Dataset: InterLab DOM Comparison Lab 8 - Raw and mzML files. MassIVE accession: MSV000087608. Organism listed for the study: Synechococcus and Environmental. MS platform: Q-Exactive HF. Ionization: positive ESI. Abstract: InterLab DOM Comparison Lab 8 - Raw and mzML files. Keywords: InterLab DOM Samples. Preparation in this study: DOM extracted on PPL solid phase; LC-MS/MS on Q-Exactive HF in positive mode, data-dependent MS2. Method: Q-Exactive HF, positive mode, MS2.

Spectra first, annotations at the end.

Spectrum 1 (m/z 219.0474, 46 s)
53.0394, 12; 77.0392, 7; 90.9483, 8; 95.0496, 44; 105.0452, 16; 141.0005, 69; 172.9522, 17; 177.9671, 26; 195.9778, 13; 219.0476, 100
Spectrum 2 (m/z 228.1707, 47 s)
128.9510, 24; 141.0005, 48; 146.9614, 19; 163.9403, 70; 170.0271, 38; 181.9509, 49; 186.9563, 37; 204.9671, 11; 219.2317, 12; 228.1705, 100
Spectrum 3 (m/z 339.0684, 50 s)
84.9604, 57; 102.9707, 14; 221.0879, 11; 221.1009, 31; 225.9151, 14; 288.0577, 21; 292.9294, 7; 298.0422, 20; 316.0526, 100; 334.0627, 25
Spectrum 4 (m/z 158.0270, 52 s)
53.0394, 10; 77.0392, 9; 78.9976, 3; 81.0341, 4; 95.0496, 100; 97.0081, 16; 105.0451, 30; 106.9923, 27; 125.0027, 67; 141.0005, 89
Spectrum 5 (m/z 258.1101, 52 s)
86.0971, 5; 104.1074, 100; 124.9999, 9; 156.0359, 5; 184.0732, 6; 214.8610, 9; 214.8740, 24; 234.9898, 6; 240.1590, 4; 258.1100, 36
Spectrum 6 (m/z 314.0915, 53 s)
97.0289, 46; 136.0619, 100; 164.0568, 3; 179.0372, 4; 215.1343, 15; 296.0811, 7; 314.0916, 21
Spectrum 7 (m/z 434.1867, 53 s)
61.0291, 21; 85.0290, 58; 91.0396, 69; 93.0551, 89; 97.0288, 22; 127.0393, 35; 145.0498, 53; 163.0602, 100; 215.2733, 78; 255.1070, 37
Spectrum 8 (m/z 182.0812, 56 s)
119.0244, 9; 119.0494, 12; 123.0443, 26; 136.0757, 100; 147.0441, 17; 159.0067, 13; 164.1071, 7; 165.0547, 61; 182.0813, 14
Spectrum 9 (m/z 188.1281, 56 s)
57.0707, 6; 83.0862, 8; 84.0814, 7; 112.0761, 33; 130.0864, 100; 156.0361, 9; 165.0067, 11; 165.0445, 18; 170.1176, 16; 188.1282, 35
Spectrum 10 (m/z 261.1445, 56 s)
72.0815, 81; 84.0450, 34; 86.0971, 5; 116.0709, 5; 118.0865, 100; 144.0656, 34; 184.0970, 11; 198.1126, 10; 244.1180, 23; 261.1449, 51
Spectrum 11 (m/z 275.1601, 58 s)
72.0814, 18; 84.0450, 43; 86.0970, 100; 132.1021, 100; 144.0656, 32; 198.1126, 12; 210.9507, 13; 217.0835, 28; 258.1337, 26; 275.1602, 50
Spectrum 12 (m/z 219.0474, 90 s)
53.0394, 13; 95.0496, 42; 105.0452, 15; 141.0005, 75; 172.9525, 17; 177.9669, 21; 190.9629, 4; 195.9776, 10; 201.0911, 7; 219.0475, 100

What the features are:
1 (219.0474): Diphenylsulfone, O=S(=O)(c1ccccc1)c1ccccc1 or a close isomer (C12H10O2S, [M+H]+).
Ranked candidates for C12H10O2S [M+H]+: Diphenylsulfone, O=S(=O)(c1ccccc1)c1ccccc1 (0.45); none of these (0.55)
2 (228.1707): No confident match or formula.
3 (339.0684): Unassigned.
4 (158.0270): Composition C6H8NO2S+; not identified further.
5 (258.1101): Composition C8H21NO6P+; not identified further. Likely class: Glycerophospholipids.
6 (314.0915): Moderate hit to 5'-Deoxy-5'-(methylsulfinyl)adenosine, c1nc2c(N)ncnc2n1C1OC(CS(C)=O)C(O)C1O; C11H15N5O4S as [M+H]+. The formula is firmer than the structure.
7 (434.1867): Likely formula C15H28O13 ([M+NH4]+, ion C15H32NO13+).
Ranked candidates for C15H28O13 [M+NH4]+: OCC(O)COC1OC(COC2OC(CO)C(O)C(O)C2O)C(O)C(O)C1O (0.09); OCC1OC(OCC(O)COC2OC(CO)C(O)C(O)C2O)C(O)C(O)C1O (0.05); 2-(D-glucopyranosyloxy)-3-hydroxypropyl D-galactopyranoside, OCC(COC1OC(CO)C(O)C(O)C1O)OC1OC(CO)C(O)C(O)C1O (0.04); none of these (0.82)
8 (182.0812): [M+H]+ of Tyrosine (C9H11NO3); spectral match. NC(Cc1ccc(O)cc1)C(=O)O
9 (188.1281): Likely formula C9H17NO3 ([M+H]+, ion C9H18NO3+).
10 (261.1445): Composition C11H21N2O5+; not identified further. Likely class: Carboxylic acids and derivatives.
11 (275.1601): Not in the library, but it fragments like gamma-Glutamylleucine (CC(C)CC(NC(=O)CCC(N)C(=O)O)C(=O)O) offset by +14.0157 = +CH2. 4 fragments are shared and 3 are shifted. That gives C12H22N2O5 ([M+H]+). Likely change: one more CH2 (methylated form or homolog). The scaffold is a hypothesis.
12 (219.0474): Diphenylsulfone, O=S(=O)(c1ccccc1)c1ccccc1 or a close isomer (C12H10O2S, [M+H]+).
Ranked candidates for C12H10O2S [M+H]+: Diphenylsulfone, O=S(=O)(c1ccccc1)c1ccccc1 (0.47); none of these (0.53)
